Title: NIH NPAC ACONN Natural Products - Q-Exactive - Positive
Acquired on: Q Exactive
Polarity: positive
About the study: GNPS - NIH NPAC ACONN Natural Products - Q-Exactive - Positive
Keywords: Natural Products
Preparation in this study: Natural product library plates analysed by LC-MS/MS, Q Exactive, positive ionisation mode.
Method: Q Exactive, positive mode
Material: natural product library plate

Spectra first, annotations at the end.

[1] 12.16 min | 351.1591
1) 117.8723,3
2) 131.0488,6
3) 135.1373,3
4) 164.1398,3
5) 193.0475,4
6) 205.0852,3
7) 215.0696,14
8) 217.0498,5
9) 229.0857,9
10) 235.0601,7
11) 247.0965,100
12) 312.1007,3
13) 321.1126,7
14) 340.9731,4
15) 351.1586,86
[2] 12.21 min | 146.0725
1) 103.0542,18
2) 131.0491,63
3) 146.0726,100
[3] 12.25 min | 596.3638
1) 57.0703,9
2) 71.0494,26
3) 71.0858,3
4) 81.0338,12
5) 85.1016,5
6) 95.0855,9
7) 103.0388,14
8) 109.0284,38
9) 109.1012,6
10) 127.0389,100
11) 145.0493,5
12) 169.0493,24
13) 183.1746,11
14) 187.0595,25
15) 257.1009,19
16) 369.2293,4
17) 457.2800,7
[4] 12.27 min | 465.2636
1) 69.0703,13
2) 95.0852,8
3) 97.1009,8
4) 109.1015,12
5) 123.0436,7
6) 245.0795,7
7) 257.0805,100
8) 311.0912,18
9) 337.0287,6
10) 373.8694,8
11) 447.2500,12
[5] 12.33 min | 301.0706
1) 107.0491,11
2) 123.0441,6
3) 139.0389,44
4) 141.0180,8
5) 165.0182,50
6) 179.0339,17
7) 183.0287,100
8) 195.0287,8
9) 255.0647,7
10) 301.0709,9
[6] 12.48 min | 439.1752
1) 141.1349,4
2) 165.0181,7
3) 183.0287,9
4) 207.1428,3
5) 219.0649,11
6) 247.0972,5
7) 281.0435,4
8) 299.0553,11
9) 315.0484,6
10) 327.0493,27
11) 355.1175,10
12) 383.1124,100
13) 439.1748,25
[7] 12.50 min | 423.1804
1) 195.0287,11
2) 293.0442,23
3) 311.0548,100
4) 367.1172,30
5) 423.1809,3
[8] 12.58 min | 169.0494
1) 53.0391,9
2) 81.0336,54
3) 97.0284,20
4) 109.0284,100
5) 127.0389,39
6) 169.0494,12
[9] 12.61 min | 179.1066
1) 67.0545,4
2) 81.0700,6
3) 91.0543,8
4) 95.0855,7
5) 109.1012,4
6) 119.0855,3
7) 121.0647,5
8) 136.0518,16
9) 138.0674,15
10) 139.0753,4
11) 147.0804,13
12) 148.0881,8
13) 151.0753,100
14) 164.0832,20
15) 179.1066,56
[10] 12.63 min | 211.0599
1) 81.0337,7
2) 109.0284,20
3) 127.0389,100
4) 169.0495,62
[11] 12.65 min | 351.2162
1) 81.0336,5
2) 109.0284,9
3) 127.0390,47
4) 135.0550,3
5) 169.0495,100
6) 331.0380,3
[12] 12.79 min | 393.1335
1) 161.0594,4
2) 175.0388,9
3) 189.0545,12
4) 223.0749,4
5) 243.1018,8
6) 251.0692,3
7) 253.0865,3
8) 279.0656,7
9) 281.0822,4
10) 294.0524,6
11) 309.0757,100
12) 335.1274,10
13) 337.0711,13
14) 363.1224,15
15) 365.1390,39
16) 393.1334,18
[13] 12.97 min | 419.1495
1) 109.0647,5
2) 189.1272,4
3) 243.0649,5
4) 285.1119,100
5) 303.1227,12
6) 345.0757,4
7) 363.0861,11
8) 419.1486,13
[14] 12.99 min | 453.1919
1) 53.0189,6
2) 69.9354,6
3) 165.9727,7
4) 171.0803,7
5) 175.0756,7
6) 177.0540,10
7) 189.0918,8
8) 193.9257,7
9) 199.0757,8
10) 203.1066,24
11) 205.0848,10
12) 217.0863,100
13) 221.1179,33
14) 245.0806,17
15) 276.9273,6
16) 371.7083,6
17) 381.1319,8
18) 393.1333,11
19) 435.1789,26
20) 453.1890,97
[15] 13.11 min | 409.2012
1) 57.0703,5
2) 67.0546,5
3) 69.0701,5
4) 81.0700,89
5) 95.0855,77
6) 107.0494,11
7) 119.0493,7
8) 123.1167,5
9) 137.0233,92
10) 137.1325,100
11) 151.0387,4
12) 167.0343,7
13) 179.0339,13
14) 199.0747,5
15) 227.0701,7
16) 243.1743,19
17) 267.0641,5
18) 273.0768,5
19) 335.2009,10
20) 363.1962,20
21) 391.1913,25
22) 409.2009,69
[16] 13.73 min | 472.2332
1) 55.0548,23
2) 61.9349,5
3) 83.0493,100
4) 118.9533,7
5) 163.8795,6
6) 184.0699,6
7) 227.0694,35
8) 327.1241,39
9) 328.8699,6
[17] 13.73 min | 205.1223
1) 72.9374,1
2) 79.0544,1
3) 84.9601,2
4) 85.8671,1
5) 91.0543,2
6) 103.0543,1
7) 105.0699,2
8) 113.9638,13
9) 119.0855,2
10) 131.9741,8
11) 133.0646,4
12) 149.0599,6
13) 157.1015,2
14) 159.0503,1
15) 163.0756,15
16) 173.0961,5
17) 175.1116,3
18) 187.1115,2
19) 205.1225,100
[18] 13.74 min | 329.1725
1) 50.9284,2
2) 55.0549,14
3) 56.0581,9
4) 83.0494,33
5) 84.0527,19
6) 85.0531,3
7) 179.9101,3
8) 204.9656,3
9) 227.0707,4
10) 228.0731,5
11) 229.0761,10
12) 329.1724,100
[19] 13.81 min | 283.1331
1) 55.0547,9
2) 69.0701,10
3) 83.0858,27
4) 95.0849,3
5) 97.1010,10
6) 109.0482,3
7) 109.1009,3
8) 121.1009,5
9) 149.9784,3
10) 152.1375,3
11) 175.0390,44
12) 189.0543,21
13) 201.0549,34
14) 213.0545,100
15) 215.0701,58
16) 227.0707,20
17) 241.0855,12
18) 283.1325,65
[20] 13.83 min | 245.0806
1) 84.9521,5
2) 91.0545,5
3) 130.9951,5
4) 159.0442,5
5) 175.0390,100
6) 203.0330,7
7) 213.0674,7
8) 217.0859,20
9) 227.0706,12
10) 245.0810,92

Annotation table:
1 (351.1591): Composition C22H23O4+; not identified further.
Fragment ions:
  351.1586 = C22H23O4+ (precursor)
  321.1126 = C20H17O4+ loss of C2H6
  247.0965 = C14H15O4+ loss of C8H8
  229.0857 = C14H13O3+ loss of C8H10O
  217.0498 = C12H9O4+ loss of C10H14
  215.0696 = C13H11O3+ loss of C9H12O
  131.0488 = C9H7O+
2 (146.0725): Unknown.
3 (596.3638): C28H54NO12+; most likely C28H50O12 as [M+NH4]+. No structure assigned. Confidence 0.95.
Fragment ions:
  187.0595 = C8H11O5+
  183.1746 = C12H23O+
  169.0493 = C8H9O4+
  145.0493 = C6H9O4+
  127.0389 = C6H7O3+
  109.1012 = C8H13+
  109.0284 = C6H5O2+
  103.0388 = C4H7O3+
  95.0855 = C7H11+
  85.1016 = C6H13+
  81.0338 = C5H5O+
  71.0494 = C4H7O+
  57.0703 = C4H9+
4 (465.2636): Best ion formula, uncertain: C29H37O5+. Confidence 0.88.
Fragment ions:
  311.0912 = C18H15O5+ loss of C11H22
  257.0805 = C15H13O4+
  123.0436 = C7H7O2+
  109.1015 = C8H13+
  97.1009 = C7H13+
  95.0852 = C7H11+
  69.0703 = C5H9+
5 (301.0706): Composition C16H13O6+; not identified further. Confidence 1.00.
Fragment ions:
  301.0709 = C16H13O6+ (precursor)
  255.0647 = C15H11O4+ loss of CH2O2
  195.0287 = C9H7O5+ loss of C7H6O
  183.0287 = C8H7O5+ loss of C8H6O
  179.0339 = C9H7O4+ loss of C7H6O2
  165.0182 = C8H5O4+ loss of C8H8O2
  141.0180 = C6H5O4+ loss of C10H8O2
  139.0389 = C7H7O3+ loss of C9H6O3
  123.0441 = C7H7O2+ loss of C9H6O4
  107.0491 = C7H7O+ loss of C9H6O5
6 (439.1752): C25H27O7+; most likely C25H26O7 as [M+H]+. No structure assigned.
Structure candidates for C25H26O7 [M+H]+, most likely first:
  Broussonol E, CC(C)=CCc1cc(-c2oc3cc(O)c(CC=C(C)C)c(O)c3c(=O)c2O)cc(O)c1O: 0.33
  Broussonol D, CC(C)=CCc1cc(-c2oc3c(CC=C(C)C)c(O)cc(O)c3c(=O)c2O)cc(O)c1O: 0.04
  other: 0.63
Fragment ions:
  439.1748 = C25H27O7+ (precursor)
  383.1124 = C21H19O7+ loss of C4H8
  355.1175 = C20H19O6+ loss of C5H8O
  327.0493 = C17H11O7+ loss of C8H16
  299.0553 = C16H11O6+ loss of C9H16O
  247.0972 = C14H15O4+ loss of C11H12O3
  219.0649 = C12H11O4+
  183.0287 = C8H7O5+
  165.0181 = C8H5O4+
7 (423.1804): Level 2: 8-prenylluteone | C25H26O6 | [M+H]+ | O=c1c(-c2ccc(O)cc2O)coc2c(CC=C(C)C)c(O)c(CC=C(C)C)c(O)c12 Isomers are not excluded.
Fragment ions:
  423.1809 = C25H27O6+ (precursor)
  367.1172 = C21H19O6+ loss of C4H8
  311.0548 = C17H11O6+ loss of C8H16
  293.0442 = C17H9O5+ loss of C8H18O
  195.0287 = C9H7O5+
8 (169.0494): Composition C8H9O4+; not identified further. Confidence 0.99. Possibly an in-source product of 10.
Fragment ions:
  169.0494 = C8H9O4+ (precursor)
  127.0389 = C6H7O3+ loss of C2H2O
  109.0284 = C6H5O2+ loss of C2H4O2
  97.0284 = C5H5O2+ loss of C3H4O2
  81.0336 = C5H5O+ loss of C3H4O3
  53.0391 = C4H5+ loss of C4H4O4
9 (179.1066): Composition C11H15O2+; not identified further.
Fragment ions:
  179.1066 = C11H15O2+ (precursor)
  164.0832 = C10H12O2+•
  151.0753 = C9H11O2+ loss of C2H4
  147.0804 = C10H11O+ loss of CH4O
  138.0674 = C8H10O2+•
  136.0518 = C8H8O2+•
  121.0647 = C8H9O+ loss of C3H6O
  95.0855 = C7H11+ loss of C4H4O2
  91.0543 = C7H7+ loss of C4H8O2
  81.0700 = C6H9+ loss of C5H6O2
10 (211.0599): C10H11O5+; most likely C10H10O5 as [M+H]+. No structure assigned. Confidence 0.95.
Structure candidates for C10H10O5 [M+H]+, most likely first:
  (2-acetyloxyoxepin-3-yl) acetate, CC(=O)OC1=C(OC(C)=O)OC=CC=C1: 0.06
  CC(=O)OC1=C(OC(C)=O)C2C=CC1O2: 0.04
  other: 0.90
Fragment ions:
  169.0495 = C8H9O4+ loss of C2H2O
  127.0389 = C6H7O3+ loss of C4H4O2
  109.0284 = C6H5O2+ loss of C4H6O3
  81.0337 = C5H5O+ loss of C5H6O4
11 (351.2162): Composition C20H31O5+; not identified further. Confidence 0.94.
Fragment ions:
  169.0495 = C8H9O4+ loss of C12H22O
  127.0390 = C6H7O3+
  109.0284 = C6H5O2+
  81.0336 = C5H5O+
12 (393.1335): Level 2: Usararotenoid C | C23H22O7 | [M+H-H2O]+ | COc1ccc2c(c1CC=C(C)C)OC1COc3cc4c(cc3C1(O)C2=O)OCO4.
Fragment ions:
  393.1334 = C23H21O6+ (precursor)
  365.1390 = C22H21O5+ loss of CO
  363.1224 = C22H19O5+ loss of CH2O
  337.0711 = C19H13O6+ loss of C4H8
  335.1274 = C21H19O4+ loss of C2H2O2
  309.0757 = C18H13O5+ loss of C5H8O
  279.0656 = C17H11O4+ loss of C6H10O2
  253.0865 = C16H13O3+ loss of C7H8O3
  243.1018 = C15H15O3+ loss of C8H6O3
  223.0749 = C15H11O2+ loss of C8H10O4
  189.0545 = C11H9O3+
  175.0388 = C10H7O3+
  161.0594 = C10H9O2+
13 (419.1495): Composition C25H23O6+; not identified further.
Fragment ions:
  419.1486 = C25H23O6+ (precursor)
  363.0861 = C21H15O6+ loss of C4H8
  303.1227 = C17H19O5+ loss of C8H4O
  285.1119 = C17H17O4+ loss of C8H6O2
  243.0649 = C14H11O4+ loss of C11H12O2
  109.0647 = C7H9O+
14 (453.1919): Formula only (level 4): ion C26H29O7+; adduct uncertain.
Fragment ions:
  453.1890 = C26H29O7+ (precursor)
  435.1789 = C26H27O6+ loss of H2O
  393.1333 = C23H21O6+ loss of C3H8O
  381.1319 = C22H21O6+ loss of C4H8O
  245.0806 = C14H13O4+
  221.1179 = C13H17O3+
  217.0863 = C13H13O3+
  203.1066 = C13H15O2+
  199.0757 = C13H11O2+
  189.0918 = C12H13O2+
  177.0540 = C10H9O3+
  175.0756 = C11H11O2+
  171.0803 = C12H11O+
15 (409.2012): Composition C25H29O5+; not identified further.
Fragment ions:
  409.2009 = C25H29O5+ (precursor)
  391.1913 = C25H27O4+ loss of H2O
  363.1962 = C24H27O3+ loss of CH2O2
  335.2009 = C23H27O2+ loss of C2H2O3
  273.0768 = C15H13O5+ loss of C10H16
  243.1743 = C17H23O+ loss of C8H6O4
  227.0701 = C14H11O3+ loss of C11H18O2
  199.0747 = C13H11O2+
  179.0339 = C9H7O4+
  167.0343 = C8H7O4+
  137.1325 = C10H17+
  137.0233 = C7H5O3+
  123.1167 = C9H15+
  119.0493 = C8H7O+
  107.0494 = C7H7O+
  95.0855 = C7H11+
  81.0700 = C6H9+
  69.0701 = C5H9+
  67.0546 = C5H7+
  57.0703 = C4H9+
16 (472.2332): C26H34NO7+; most likely C26H30O7 as [M+NH4]+. No structure assigned. Likely class: Coumarins and derivatives. Confidence 0.98.
Fragment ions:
  227.0694 = C14H11O3+
  83.0493 = C5H7O+
  55.0548 = C4H7+
17 (205.1223): Composition C13H17O2+; not identified further. Confidence 0.93.
Fragment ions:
  205.1225 = C13H17O2+ (precursor)
  187.1115 = C13H15O+ loss of H2O
  175.1116 = C12H15O+ loss of CH2O
  173.0961 = C12H13O+ loss of CH4O
  163.0756 = C10H11O2+ loss of C3H6
  157.1015 = C12H13+ loss of CH4O2
  149.0599 = C9H9O2+ loss of C4H8
  133.0646 = C9H9O+ loss of C4H8O
  119.0855 = C9H11+ loss of C4H6O2
  105.0699 = C8H9+ loss of C5H8O2
  103.0543 = C8H7+ loss of C5H10O2
  91.0543 = C7H7+ loss of C6H10O2
  79.0544 = C6H7+ loss of C7H10O2
18 (329.1725): Unknown.
19 (283.1331): Composition C18H19O3+; not identified further.
Fragment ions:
  283.1325 = C18H19O3+ (precursor)
  241.0855 = C15H13O3+ loss of C3H6
  227.0707 = C14H11O3+ loss of C4H8
  215.0701 = C13H11O3+ loss of C5H8
  213.0545 = C13H9O3+ loss of C5H10
  201.0549 = C12H9O3+ loss of C6H10
  189.0543 = C11H9O3+ loss of C7H10
  175.0390 = C10H7O3+ loss of C8H12
  121.1009 = C9H13+ loss of C9H6O3
  97.1010 = C7H13+ loss of C11H6O3
  83.0858 = C6H11+
  69.0701 = C5H9+
  55.0547 = C4H7+
20 (245.0806): C14H13O4+; most likely C14H12O4 as [M+H]+. No structure assigned.
Fragment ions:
  245.0810 = C14H13O4+ (precursor)
  227.0706 = C14H11O3+ loss of H2O
  217.0859 = C13H13O3+ loss of CO
  203.0330 = C11H7O4+ loss of C3H6
  175.0390 = C10H7O3+ loss of C4H6O
  159.0442 = C10H7O2+ loss of C4H6O2
  91.0545 = C7H7+ loss of C7H6O4
